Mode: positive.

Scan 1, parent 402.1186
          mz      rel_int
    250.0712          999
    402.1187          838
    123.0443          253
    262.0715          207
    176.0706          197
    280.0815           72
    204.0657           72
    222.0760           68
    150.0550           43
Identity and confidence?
Best ion formula, uncertain: C20H20NO8+. Observed at 531 s.
Annotated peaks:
  402.1187 = C20H20NO8+ (precursor)
  280.0815 = C13H14NO6+
  262.0715 = C13H12NO5+
  250.0712 = C12H12NO5+
  222.0760 = C11H12NO4+
  204.0657 = C11H10NO3+
  176.0706 = C10H10NO2+
  150.0550 = C8H8NO2+
  123.0443 = C7H7O2+

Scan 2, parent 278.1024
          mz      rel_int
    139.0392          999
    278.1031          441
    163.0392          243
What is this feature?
Best ion formula, uncertain: C14H16NO5+. Observed at 510 s.
Annotated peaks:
  278.1031 = C14H16NO5+ (precursor)
  163.0392 = C9H7O3+
  139.0392 = C7H7O3+

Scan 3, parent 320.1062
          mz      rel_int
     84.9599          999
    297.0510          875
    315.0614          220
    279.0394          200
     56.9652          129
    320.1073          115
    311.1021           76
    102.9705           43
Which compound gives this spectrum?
No confident match or formula. Observed at 417 s.

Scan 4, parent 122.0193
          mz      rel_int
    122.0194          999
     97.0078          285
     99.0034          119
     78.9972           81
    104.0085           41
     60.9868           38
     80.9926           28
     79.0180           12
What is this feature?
No annotation. Observed at 253 s.

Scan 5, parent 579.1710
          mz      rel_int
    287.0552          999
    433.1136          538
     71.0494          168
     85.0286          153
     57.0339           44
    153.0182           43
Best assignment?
Kaempferitrin, C27H30O14, [M+H]+, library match (level 2). SMILES CC1OC(Oc2cc(O)c3c(=O)c(OC4OC(C)C(O)C(O)C4O)c(-c4ccc(O)cc4)oc3c2)C(O)C(O)C1O Isomers are not excluded. Observed at 786 s.
Annotated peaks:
  433.1136 = C21H21O10+
  287.0552 = C15H11O6+
  153.0182 = C7H5O4+
  85.0286 = C4H5O2+
  71.0494 = C4H7O+
  57.0339 = C3H5O+

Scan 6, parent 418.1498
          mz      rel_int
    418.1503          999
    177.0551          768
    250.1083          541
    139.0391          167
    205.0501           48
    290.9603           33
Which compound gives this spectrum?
The ion is C21H24NO8+. Observed at 533 s.
Annotated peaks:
  418.1503 = C21H24NO8+ (precursor)
  250.1083 = C13H16NO4+
  205.0501 = C11H9O4+
  177.0551 = C10H9O3+
  139.0391 = C7H7O3+

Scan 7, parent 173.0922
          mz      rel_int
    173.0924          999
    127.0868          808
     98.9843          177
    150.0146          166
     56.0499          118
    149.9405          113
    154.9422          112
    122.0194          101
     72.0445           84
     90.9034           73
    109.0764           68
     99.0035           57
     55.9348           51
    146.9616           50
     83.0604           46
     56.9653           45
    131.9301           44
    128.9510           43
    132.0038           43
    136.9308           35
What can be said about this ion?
The ion is C7H13N2O3+. Observed at 87 s.
Annotated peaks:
  173.0924 = C7H13N2O3+ (precursor)
  127.0868 = C6H11N2O+ (CH2O2 lost)
  109.0764 = C6H9N2+ (CH2O2 + H2O lost)
  83.0604 = C4H7N2+ (C3H6O3 lost)
  72.0445 = C3H6NO+
  56.0499 = C3H6N+

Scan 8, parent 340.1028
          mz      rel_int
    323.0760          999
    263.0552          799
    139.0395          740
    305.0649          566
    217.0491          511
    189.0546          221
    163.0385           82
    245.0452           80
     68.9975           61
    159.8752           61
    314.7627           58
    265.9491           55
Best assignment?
Ion C15H18NO8+, likely [M+NH4]+ of C15H14O8; structure open. Observed at 382 s.
Annotated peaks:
  323.0760 = C15H15O8+ (NH3 lost)
  263.0552 = C13H11O6+ (C2H7NO2 lost)
  245.0452 = C13H9O5+ (C2H9NO3 lost)
  217.0491 = C12H9O4+
  189.0546 = C11H9O3+
  163.0385 = C9H7O3+
  139.0395 = C7H7O3+
  68.9975 = C3HO2+

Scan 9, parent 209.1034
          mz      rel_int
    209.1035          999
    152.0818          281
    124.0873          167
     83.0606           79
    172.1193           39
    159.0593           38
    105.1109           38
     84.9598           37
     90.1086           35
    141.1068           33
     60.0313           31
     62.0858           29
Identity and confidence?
Ion C9H13N4O2+, likely [M+H]+ of C9H12N4O2; structure open. Observed at 481 s.
Structure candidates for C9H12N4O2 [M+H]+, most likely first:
  8-methylcaffeine, Cc1nc2c(c(=O)n(C)c(=O)n2C)n1C 0.45
  none of these 0.55
Annotated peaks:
  209.1035 = C9H13N4O2+ (precursor)
  152.0818 = C7H10N3O+ (C2H3NO lost)
  124.0873 = C6H10N3+ (C3H3NO2 lost)
  83.0606 = C4H7N2+

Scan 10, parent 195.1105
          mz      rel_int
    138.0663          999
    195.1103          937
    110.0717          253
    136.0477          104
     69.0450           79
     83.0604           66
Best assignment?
Ion C8H16N2NaO2+, likely [M+Na]+ of C8H16N2O2; structure open. Class: Carboxylic acids and derivatives. Another ion of the same compound would help confirm this. Observed at 298 s.
Annotated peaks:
  195.1103 = C8H16N2NaO2+ (precursor)
  83.0604 = C4H7N2+
  69.0450 = C3H5N2+

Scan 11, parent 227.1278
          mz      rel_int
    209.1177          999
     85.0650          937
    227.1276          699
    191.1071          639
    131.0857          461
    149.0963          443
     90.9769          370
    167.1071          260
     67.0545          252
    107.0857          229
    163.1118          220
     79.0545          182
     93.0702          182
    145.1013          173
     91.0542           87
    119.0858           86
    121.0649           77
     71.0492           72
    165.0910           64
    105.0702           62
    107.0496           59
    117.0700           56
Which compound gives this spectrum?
Formula C12H18O4, ion [M+H]+. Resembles 12-hydroxyjasmonic acid (O=C(O)CC1CCC(=O)C1CC=CCCO) but not peak for peak; possibly an isomer. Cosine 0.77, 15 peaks. Observed at 586 s.
Annotated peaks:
  227.1276 = C12H19O4+ (precursor)
  209.1177 = C12H17O3+ (H2O lost)
  191.1071 = C12H15O2+ (2 H2O lost)
  167.1071 = C10H15O2+ (C2H4O2 lost)
  165.0910 = C10H13O2+ (C2H6O2 lost)
  163.1118 = C11H15O+ (CH2O2 + H2O lost)
  149.0963 = C10H13O+ (C2H6O3 lost)
  145.1013 = C11H13+ (CH6O4 lost)
  131.0857 = C10H11+ (C2H8O4 lost)
  119.0858 = C9H11+
  105.0702 = C8H9+
  93.0702 = C7H9+
  85.0650 = C5H9O+
  79.0545 = C6H7+
  71.0492 = C4H7O+
  67.0545 = C5H7+

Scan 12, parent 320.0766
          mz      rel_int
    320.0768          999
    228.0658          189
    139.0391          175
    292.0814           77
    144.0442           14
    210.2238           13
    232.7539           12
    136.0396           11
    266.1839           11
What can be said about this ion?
Best ion formula, uncertain: C15H14NO7+. Observed at 332 s.
Annotated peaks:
  320.0768 = C15H14NO7+ (precursor)
  292.0814 = C14H14NO6+ (CO lost)
  228.0658 = C13H10NO3+ (C2H4O4 lost)
  144.0442 = C9H6NO+
  139.0391 = C7H7O3+
  136.0396 = C7H6NO2+

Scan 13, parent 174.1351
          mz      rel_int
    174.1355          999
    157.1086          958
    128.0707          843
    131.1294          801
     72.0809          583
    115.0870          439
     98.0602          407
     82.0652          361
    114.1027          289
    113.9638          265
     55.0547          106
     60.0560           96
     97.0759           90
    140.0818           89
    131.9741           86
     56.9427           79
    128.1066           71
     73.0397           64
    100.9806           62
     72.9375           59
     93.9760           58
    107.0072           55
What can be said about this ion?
Ion C6H16N5O+, likely [M+H]+ of C6H15N5O; structure open. Observed at 93 s.
Structure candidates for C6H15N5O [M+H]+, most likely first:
  4-(diaminomethylideneamino)butylurea, N=C(N)NCCCCNC(N)=O (in silico) 0.20
  none of these 0.80
Annotated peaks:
  174.1355 = C6H16N5O+ (precursor)
  157.1086 = C6H13N4O+ (NH3 lost)
  131.1294 = C5H15N4+ (HNCO lost)
  115.0870 = C5H11N2O+ (CH5N3 lost)
  114.1027 = C5H12N3+ (CH4N2O lost)
  97.0759 = C5H9N2+ (CH7N3O lost)
  73.0397 = C2H5N2O+
  72.0809 = C4H10N+

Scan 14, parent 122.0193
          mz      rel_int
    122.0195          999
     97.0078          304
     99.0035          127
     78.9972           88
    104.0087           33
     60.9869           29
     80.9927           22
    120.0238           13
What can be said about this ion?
Unknown. Observed at 103 s.

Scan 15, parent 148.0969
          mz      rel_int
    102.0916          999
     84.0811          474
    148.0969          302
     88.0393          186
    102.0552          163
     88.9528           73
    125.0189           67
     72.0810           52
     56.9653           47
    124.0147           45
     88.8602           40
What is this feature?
The ion is C6H14NO3+. Class: Carboxylic acids and derivatives. Observed at 89 s.
Annotated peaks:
  148.0969 = C6H14NO3+ (precursor)
  102.0916 = C5H12NO+ (CH2O2 lost)
  102.0552 = C4H8NO2+ (C2H6O lost)
  88.0393 = C3H6NO2+ (C3H8O lost)
  84.0811 = C5H10N+ (CH2O2 + H2O lost)
  72.0810 = C4H10N+ (C2H4O3 lost)

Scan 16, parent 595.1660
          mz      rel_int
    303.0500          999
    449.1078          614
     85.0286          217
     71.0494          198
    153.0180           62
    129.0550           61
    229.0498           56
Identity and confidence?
Putatively Quercetin-3,7-O-alpha-L-dirhamnopyranoside (C27H30O15, [M+H]+): CC1OC(Oc2cc(O)c3c(=O)c(OC4OC(C)C(O)C(O)C4O)c(-c4ccc(O)c(O)c4)oc3c2)C(O)C(O)C1O A positional isomer or stereoisomer could give the same spectrum. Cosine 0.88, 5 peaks. Observed at 726 s.
Annotated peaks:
  449.1078 = C21H21O11+
  303.0500 = C15H11O7+
  129.0550 = C6H9O3+
  85.0286 = C4H5O2+
  71.0494 = C4H7O+

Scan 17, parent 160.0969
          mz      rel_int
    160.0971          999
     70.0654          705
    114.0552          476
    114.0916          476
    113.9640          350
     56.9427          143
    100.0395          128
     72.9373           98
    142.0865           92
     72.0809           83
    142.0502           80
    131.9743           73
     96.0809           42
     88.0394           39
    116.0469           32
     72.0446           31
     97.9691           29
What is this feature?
Ion C7H14NO3+, likely [M+H]+ of C7H13NO3; structure open. Observed at 88 s.
Structure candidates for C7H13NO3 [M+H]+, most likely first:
  Medicanine, O=C(O)C1CCN1CCCO 0.42
  1-(2-hydroxyethyl)pyrrolidine-2-carboxylic acid, O=C(O)C1CCCN1CCO 0.06
  1-(1-hydroxyethyl)pyrrolidine-2-carboxylic acid, CC(O)N1CCCC1C(=O)O 0.05
  none of these 0.47
Annotated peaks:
  160.0971 = C7H14NO3+ (precursor)
  142.0865 = C7H12NO2+ (H2O lost)
  114.0916 = C6H12NO+ (CH2O2 lost)
  114.0552 = C5H8NO2+ (C2H6O lost)
  100.0395 = C4H6NO2+ (C3H8O lost)
  96.0809 = C6H10N+ (CH2O2 + H2O lost)
  88.0394 = C3H6NO2+ (C4H8O lost)
  72.0809 = C4H10N+ (C3H4O3 lost)
  72.0446 = C3H6NO+ (C4H8O2 lost)
  70.0654 = C4H8N+ (C3H6O3 lost)

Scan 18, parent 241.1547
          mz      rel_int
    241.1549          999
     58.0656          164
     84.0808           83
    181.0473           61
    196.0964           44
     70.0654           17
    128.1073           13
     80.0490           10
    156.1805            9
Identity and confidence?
The ion is C12H21N2O3+. Class: Carboxylic acids and derivatives. Observed at 200 s.
Structure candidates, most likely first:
  N,N-dimethyl-prolyl-proline, C[N+]1(C)CCCC1C(=O)N1CCCC1C(=O)O as [M]+ 0.30
  CN(C)CCC=CC(=O)N1CCCC1C(=O)O as [M+H]+ (in silico) 0.03
  none of these 0.67
Annotated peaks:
  241.1549 = C12H21N2O3+ (precursor)
  196.0964 = C10H14NO3+ (C2H7N lost)
  128.1073 = C7H14NO+
  84.0808 = C5H10N+
  80.0490 = C5H6N+
  70.0654 = C4H8N+
  58.0656 = C3H8N+

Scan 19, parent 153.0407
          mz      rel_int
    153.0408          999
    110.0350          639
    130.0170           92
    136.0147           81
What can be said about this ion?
Ion C5H5N4O2+, likely [M+H]+ of C5H4N4O2; structure open. Observed at 172 s.
Structure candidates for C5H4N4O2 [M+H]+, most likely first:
  Oxypurinol, O=c1nc2[nH][nH]cc-2c(=O)[nH]1 0.36
  none of these 0.64
Annotated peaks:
  153.0408 = C5H5N4O2+ (precursor)
  110.0350 = C4H4N3O+ (HNCO lost)

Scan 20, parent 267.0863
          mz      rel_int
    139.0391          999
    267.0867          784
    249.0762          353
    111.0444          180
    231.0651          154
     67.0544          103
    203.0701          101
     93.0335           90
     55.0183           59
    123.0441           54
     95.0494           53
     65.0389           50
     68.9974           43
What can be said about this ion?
Ion C13H15O6+, likely [M+H]+ of C13H14O6; structure open. Observed at 393 s.
Annotated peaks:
  267.0867 = C13H15O6+ (precursor)
  249.0762 = C13H13O5+ (H2O lost)
  231.0651 = C13H11O4+ (2 H2O lost)
  203.0701 = C12H11O3+ (CH2O2 + H2O lost)
  139.0391 = C7H7O3+
  123.0441 = C7H7O2+
  111.0444 = C6H7O2+
  95.0494 = C6H7O+
  93.0335 = C6H5O+
  68.9974 = C3HO2+
  67.0544 = C5H7+
  65.0389 = C5H5+
  55.0183 = C3H3O+

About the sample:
Species: Camellia sinensis
MS platform: Thermo Q-Exactive Focus
This injection: treatment: Liubao tea; time: 3 years storage; material: dark tea leaves; factory: Guangxi Wuzhou Maosheng Tea Industry Co. Ltd
Study: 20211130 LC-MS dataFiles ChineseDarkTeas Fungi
